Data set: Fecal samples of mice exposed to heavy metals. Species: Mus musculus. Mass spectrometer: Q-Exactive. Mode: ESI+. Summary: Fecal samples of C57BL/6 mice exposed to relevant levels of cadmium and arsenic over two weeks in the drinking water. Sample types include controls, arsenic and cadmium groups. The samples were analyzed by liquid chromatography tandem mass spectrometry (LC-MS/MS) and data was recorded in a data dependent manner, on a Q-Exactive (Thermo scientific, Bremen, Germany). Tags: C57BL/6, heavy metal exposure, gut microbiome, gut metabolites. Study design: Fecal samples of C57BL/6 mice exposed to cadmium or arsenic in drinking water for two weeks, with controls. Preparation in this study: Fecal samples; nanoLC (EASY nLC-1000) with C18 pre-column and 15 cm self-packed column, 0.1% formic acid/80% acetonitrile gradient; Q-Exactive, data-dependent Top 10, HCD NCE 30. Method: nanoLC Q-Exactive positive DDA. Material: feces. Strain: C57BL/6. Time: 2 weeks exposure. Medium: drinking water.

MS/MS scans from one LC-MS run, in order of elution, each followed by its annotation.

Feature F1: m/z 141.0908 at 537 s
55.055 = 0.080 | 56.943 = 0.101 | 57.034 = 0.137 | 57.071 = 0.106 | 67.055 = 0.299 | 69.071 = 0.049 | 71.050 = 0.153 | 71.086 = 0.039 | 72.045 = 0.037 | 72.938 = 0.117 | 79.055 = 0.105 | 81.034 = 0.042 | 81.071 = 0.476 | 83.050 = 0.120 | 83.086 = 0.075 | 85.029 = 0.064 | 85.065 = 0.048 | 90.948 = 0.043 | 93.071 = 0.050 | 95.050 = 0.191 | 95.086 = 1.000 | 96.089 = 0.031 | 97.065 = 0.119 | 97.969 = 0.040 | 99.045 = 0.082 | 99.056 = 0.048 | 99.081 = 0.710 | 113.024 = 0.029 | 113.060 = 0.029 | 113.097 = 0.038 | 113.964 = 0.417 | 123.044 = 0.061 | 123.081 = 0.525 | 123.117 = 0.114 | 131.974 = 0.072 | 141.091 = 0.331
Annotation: Fragment formulas: 123.081 C8H11O+, 99.081 C6H11O+, 95.086 C7H11+, 95.050 C6H7O+, 81.071 C6H9+, 67.055 C5H7+. Likely formula C8H12O2 ([M+H]+, ion C8H13O2+).

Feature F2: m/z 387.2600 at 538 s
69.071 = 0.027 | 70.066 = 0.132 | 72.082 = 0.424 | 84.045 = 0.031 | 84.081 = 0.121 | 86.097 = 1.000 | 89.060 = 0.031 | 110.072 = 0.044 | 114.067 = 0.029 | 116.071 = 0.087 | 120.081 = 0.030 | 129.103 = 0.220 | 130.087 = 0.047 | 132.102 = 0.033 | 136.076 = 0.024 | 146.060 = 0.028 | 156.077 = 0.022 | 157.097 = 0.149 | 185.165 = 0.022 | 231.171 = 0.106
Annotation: Fragment formulas: 157.097 C7H13N2O2+, 129.103 C6H13N2O+, 86.097 C5H12N+, 72.082 C4H10N+. Likely formula C18H34N4O5 ([M+H]+, ion C18H35N4O5+). Likely class: Polypeptides.
Possible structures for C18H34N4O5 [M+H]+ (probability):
CCC(C)C(NC(=O)C(NC(=O)C(NC(=O)CN)C(C)C)C(C)C)C(=O)O (in silico): 8%
CC(C)CC(NC(=O)C(NC(=O)C(NC(=O)CN)C(C)C)C(C)C)C(=O)O (in silico): 3%
not listed: 89%

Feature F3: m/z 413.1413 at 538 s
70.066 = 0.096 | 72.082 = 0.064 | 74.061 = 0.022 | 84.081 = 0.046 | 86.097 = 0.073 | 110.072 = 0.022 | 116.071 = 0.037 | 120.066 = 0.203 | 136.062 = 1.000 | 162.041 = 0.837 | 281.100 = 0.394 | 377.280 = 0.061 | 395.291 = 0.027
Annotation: Fragment formulas: 120.066 C4H10NO3+, 74.061 C3H8NO+. Formula C15H20N6O8, ion [M+H]+. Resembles N6-Threonylcarbamoyladenosine (CC(O)C(NC(=O)Nc1ncnc2c1ncn2C1OC(CO)C(O)C1O)C(=O)O) but not peak for peak; possibly an isomer. (Nucleosides, nucleotides, and analogues / Purine nucleosides)

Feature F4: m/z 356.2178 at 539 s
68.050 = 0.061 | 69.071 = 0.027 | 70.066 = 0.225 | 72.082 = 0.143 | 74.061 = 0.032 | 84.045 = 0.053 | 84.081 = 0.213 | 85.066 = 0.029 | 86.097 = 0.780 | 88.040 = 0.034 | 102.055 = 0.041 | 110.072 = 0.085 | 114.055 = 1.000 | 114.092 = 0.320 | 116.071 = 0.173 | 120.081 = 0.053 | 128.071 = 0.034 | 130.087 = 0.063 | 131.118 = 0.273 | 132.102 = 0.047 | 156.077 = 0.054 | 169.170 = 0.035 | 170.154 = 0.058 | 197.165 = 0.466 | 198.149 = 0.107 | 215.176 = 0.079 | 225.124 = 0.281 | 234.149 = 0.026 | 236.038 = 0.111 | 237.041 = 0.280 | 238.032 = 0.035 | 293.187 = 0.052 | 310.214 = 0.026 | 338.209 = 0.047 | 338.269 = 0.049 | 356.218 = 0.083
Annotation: Best ion formula, uncertain: C17H30N3O5+. This ion alone may not settle the call.

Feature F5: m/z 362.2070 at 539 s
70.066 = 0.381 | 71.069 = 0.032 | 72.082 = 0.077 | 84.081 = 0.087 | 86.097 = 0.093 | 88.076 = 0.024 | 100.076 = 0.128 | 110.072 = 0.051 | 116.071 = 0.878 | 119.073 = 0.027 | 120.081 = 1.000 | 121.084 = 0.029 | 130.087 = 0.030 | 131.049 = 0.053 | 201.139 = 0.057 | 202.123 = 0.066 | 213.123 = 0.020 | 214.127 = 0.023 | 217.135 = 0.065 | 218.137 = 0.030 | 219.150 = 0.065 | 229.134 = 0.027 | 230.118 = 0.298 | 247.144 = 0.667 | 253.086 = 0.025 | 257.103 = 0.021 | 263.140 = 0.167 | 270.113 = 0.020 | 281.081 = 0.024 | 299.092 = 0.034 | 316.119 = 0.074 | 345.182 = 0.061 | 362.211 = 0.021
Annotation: Main product ions: 247.144 C14H19N2O2+, 120.081 C8H10N+, 116.071 C5H10NO2+. Likely formula C19H27N3O4 ([M+H]+, ion C19H28N3O4+). Likely class: Carboxylic acids and derivatives.
Possible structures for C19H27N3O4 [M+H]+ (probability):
NCCCCC(=O)NC(Cc1ccccc1)C(=O)N1CCCC1C(=O)O (in silico): 17%
Val-Phe-Pro, CC(C)C(N)C(=O)NC(Cc1ccccc1)C(=O)N1CCCC1C(=O)O: 4%
not listed: 79%

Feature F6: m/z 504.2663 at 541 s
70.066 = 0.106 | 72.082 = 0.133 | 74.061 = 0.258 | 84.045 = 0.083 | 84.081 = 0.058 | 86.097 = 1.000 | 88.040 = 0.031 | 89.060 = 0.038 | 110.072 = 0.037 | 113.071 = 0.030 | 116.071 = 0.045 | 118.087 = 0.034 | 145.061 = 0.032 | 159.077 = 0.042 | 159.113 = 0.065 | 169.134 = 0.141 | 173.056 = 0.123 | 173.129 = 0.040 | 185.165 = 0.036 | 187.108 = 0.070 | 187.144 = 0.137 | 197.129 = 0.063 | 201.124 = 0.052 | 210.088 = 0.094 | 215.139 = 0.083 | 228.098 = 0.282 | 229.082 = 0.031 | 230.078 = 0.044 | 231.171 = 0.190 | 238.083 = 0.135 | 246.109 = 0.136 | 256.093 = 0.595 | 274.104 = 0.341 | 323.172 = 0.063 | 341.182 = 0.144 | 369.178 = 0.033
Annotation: Fragments: 274.104 C10H16N3O6+, 256.093 C10H14N3O5+, 231.171 C11H23N2O3+, 228.098 C9H14N3O4+, 86.097 C5H12N+, 74.061 C3H8NO+. Likely formula C21H37N5O9 ([M+H]+, ion C21H38N5O9+). Likely class: Polypeptides.

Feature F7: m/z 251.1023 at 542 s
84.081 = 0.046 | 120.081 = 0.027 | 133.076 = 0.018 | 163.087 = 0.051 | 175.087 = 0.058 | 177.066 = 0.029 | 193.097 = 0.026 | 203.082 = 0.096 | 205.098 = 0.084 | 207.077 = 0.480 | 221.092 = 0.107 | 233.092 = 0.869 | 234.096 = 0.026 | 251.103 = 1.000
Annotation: Peaks explained: 233.092 C12H13N2O3+, 221.092 C11H13N2O3+, 207.077 C10H11N2O3+, 205.098 C11H13N2O2+, 203.082 C11H11N2O2+, 175.087 C10H11N2O+. Ion formula C12H15N2O4+; adduct and structure open.

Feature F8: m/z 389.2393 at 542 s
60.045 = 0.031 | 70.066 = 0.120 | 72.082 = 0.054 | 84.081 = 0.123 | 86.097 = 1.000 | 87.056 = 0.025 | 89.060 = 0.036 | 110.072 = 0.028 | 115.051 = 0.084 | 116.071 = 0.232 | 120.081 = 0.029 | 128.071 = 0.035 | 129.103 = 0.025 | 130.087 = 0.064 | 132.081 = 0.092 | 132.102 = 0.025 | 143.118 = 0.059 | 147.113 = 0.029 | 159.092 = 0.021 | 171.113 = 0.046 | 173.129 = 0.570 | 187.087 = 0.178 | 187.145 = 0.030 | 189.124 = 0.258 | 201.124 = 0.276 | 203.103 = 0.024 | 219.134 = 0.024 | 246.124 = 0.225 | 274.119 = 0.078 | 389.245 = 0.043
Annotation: Assigned ions: 201.124 C9H17N2O3+, 189.124 C8H17N2O3+, 187.087 C11H11N2O+, 173.129 C8H17N2O2+, 116.071 C5H10NO2+, 86.097 C5H12N+. Likely formula C17H32N4O6 ([M+H]+, ion C17H33N4O6+). Likely class: Polypeptides.

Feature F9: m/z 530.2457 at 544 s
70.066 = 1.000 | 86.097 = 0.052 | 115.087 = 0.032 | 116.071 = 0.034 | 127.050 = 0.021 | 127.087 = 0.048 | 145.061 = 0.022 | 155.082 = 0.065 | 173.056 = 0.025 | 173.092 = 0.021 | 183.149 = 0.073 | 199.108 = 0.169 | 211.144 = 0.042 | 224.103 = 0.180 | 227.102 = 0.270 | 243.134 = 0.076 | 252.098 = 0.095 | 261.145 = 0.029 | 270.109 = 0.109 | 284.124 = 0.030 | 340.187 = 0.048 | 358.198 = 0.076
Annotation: Fragment formulas: 224.103 C10H14N3O3+, 199.108 C9H15N2O3+, 70.066 C4H8N+. Likely formula C22H35N5O10 ([M+H]+, ion C22H36N5O10+). Likely class: Polypeptides.

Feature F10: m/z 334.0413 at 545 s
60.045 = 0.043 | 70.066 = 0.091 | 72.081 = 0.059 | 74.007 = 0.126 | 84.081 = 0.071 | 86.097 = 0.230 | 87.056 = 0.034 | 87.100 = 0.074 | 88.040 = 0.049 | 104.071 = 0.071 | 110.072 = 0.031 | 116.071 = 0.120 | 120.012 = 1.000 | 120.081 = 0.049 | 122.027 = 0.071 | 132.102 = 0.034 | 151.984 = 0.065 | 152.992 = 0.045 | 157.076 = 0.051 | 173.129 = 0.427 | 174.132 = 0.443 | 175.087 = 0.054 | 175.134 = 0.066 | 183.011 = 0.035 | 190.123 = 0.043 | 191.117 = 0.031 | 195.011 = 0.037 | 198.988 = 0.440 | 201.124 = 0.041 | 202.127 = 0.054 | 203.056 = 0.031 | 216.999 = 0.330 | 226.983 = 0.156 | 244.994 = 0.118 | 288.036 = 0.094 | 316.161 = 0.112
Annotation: Fragment formulas: 226.983 C9H7O3S2+, 216.999 C8H9O3S2+, 198.988 C8H7O2S2+, 120.012 C3H6NO2S+, 86.097 C5H12N+, 74.007 C2H4NS+. Likely formula C12H15NO6S2 ([M+H]+, ion C12H16NO6S2+). Likely class: Carboxylic acids and derivatives.
Possible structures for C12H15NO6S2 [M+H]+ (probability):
NC(CSSC(Cc1ccc(O)c(O)c1)C(=O)O)C(=O)O (in silico): 19%
not listed: 81%

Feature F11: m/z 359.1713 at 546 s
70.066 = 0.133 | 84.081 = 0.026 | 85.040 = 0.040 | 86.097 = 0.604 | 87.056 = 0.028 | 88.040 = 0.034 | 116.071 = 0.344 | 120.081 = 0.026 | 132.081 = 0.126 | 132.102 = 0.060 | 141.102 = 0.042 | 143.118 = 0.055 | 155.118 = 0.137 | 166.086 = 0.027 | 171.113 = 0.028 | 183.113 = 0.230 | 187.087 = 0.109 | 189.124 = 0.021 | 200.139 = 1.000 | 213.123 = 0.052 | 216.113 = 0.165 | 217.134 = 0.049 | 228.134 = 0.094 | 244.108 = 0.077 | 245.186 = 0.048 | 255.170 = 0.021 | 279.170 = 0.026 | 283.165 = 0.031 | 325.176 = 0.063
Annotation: Fragments: 216.113 C12H14N3O+, 200.139 C9H18N3O2+, 183.113 C9H15N2O2+, 155.118 C8H15N2O+, 116.071 C5H10NO2+, 86.097 C5H12N+. Likely formula C18H22N4O4 ([M+H]+, ion C18H23N4O4+). Likely class: Carboxylic acids and derivatives.
Possible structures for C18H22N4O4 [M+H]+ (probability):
NCC(=O)NC(Cc1c[nH]c2ccccc12)C(=O)N1CCCC1C(=O)O: 59%
not listed: 41%

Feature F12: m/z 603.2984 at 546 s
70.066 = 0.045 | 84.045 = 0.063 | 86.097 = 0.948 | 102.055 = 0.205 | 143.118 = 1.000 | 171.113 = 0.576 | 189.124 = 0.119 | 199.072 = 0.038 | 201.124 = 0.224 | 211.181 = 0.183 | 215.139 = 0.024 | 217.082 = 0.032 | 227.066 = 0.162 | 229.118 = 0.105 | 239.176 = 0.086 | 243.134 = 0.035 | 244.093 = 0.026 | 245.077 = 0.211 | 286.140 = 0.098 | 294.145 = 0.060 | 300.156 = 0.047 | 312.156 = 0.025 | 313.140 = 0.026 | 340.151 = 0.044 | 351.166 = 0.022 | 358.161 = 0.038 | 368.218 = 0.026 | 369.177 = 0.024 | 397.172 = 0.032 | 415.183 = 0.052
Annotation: Main product ions: 171.113 C8H15N2O2+, 143.118 C7H15N2O+, 86.097 C5H12N+. Likely formula C25H42N6O11 ([M+H]+, ion C25H43N6O11+). Likely class: Carboxylic acids and derivatives.

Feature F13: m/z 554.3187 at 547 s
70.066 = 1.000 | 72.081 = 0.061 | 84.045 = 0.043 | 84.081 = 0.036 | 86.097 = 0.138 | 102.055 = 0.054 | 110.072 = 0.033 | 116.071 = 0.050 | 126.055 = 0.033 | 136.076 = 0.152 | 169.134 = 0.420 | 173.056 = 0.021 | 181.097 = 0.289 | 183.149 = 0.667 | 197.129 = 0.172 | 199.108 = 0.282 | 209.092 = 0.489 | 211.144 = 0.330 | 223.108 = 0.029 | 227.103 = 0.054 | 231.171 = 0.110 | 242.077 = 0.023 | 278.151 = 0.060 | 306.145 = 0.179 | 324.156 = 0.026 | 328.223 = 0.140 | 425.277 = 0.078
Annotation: Assigned ions: 209.092 C10H13N2O3+, 183.149 C10H19N2O+, 70.066 C4H8N+. Likely formula C26H43N5O8 ([M+H]+, ion C26H44N5O8+). Likely class: Polypeptides.

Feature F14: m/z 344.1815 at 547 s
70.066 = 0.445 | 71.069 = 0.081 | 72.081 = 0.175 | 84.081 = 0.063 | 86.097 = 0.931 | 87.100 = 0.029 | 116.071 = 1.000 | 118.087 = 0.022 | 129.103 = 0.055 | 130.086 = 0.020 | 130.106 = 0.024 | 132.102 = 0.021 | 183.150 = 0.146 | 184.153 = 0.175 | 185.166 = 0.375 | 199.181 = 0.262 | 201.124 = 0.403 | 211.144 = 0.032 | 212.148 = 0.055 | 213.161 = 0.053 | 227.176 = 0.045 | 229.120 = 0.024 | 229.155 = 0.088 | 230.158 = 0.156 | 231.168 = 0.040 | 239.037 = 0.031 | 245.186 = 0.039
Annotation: Main product ions: 116.071 C5H10NO2+, 86.097 C5H12N+, 70.066 C4H8N+. Likely formula C15H25N3O6 ([M+H]+, ion C15H26N3O6+). Likely class: Carboxylic acids and derivatives.
Possible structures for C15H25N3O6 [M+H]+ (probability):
Asp-Ile-Pro, CCC(C)C(NC(=O)C(N)CC(=O)O)C(=O)N1CCCC1C(=O)O: 11%
not listed: 89%

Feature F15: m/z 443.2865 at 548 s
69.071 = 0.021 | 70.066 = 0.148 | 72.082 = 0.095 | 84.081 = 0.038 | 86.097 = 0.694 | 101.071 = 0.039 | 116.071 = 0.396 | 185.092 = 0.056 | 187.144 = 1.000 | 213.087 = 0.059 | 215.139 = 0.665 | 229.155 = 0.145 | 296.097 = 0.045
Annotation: Main product ions: 229.155 C11H21N2O3+, 215.139 C10H19N2O3+, 187.144 C9H19N2O2+, 116.071 C5H10NO2+, 86.097 C5H12N+, 70.066 C4H8N+. Likely formula C21H38N4O6 ([M+H]+, ion C21H39N4O6+).
Possible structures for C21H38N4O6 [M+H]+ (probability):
CCC(C)C(NC(=O)C(N)C(C)O)C(=O)NC(C(=O)N1CCCC1C(=O)O)C(C)CC (in silico): 7%
CCC(C)C(NC(=O)C(N)C(C)O)C(=O)NC(CC(C)C)C(=O)N1CCCC1C(=O)O (in silico): 4%
not listed: 89%

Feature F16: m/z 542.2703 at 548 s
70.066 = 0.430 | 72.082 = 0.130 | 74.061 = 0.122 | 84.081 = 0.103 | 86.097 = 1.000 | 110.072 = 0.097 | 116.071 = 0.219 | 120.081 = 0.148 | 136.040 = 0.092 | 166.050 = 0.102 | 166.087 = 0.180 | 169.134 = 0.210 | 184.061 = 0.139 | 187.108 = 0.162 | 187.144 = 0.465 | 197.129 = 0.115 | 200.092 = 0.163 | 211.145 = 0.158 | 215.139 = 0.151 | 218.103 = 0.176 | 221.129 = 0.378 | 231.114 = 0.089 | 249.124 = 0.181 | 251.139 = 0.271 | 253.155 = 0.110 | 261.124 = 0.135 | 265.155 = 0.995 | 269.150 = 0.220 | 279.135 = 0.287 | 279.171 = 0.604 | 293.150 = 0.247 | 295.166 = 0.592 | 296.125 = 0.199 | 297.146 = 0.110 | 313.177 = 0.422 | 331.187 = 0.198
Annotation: Fragments: 295.166 C15H23N2O4+, 279.171 C15H23N2O3+, 265.155 C14H21N2O3+, 187.144 C9H19N2O2+, 86.097 C5H12N+, 70.066 C4H8N+. Likely formula C25H39N3O10 ([M+H]+, ion C25H40N3O10+).
Possible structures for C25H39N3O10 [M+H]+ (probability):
CC(C)CC(NC(=O)C(NCC(=O)C(O)C(O)C(O)CO)C(C)O)C(=O)NC(Cc1ccccc1)C(=O)O (in silico): 16%
CCC(C)C(NC(=O)C(NCC(=O)C(O)C(O)C(O)CO)C(C)O)C(=O)NC(Cc1ccccc1)C(=O)O (in silico): 3%
not listed: 81%

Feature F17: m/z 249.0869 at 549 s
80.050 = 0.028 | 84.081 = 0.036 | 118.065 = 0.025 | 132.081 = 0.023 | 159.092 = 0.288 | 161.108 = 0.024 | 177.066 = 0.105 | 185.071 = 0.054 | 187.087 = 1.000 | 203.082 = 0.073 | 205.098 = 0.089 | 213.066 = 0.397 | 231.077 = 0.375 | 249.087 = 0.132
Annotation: Assigned ions: 231.077 C12H11N2O3+, 213.066 C12H9N2O2+, 205.098 C11H13N2O2+, 187.087 C11H11N2O+, 177.066 C9H9N2O2+, 159.092 C10H11N2+. Likely formula C12H12N2O4 ([M+H]+, ion C12H13N2O4+).

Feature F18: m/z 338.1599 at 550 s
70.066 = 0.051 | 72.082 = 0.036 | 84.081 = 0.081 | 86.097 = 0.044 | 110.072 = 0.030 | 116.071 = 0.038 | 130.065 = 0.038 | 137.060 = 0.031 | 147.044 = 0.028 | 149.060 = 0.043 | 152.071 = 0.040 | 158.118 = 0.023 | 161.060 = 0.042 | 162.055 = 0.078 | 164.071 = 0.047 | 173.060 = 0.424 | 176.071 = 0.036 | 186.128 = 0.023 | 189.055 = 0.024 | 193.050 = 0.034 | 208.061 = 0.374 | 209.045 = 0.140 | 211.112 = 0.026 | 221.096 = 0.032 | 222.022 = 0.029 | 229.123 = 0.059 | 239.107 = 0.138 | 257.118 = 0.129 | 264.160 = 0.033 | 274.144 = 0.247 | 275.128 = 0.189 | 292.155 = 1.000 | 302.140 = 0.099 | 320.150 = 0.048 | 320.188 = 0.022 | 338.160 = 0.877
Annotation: Peaks explained: 292.155 C16H22NO4+, 274.144 C16H20NO3+, 208.061 C10H10NO4+, 173.060 C11H9O2+. Likely formula C17H23NO6 ([M+H]+, ion C17H24NO6+).
